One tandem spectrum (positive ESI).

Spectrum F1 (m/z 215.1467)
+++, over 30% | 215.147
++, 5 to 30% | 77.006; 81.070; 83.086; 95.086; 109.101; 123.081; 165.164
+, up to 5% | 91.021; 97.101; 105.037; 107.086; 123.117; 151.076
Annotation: Ion C12H23OS+, likely [M+H]+ of C12H22OS; structure open. Estimated probability 0.88. Eluted at 511 s.
Assigned peaks: 77.006 = C2H5OS+; 81.070 = C6H9+; 83.086 = C6H11+; 91.021 = C3H7OS+; 95.086 = C7H11+; 97.101 = C7H13+; 105.037 = C4H9OS+; 107.086 = C8H11+; 109.101 = C8H13+; 123.081 = C8H11O+ (loss of C4H12S); 123.117 = C9H15+ (loss of C3H8OS); 165.164 = C12H21+ (loss of H2OS); 215.147 = precursor

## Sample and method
Source given for the study: environmental samples
Acquired on: Q Exactive
Study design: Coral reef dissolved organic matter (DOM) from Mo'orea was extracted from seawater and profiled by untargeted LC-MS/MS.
Method: Q Exactive LC-MS/MS, PPL extract
Material: seawater DOM (PPL extract)
Setting: coral reef, Mo'orea
Dataset: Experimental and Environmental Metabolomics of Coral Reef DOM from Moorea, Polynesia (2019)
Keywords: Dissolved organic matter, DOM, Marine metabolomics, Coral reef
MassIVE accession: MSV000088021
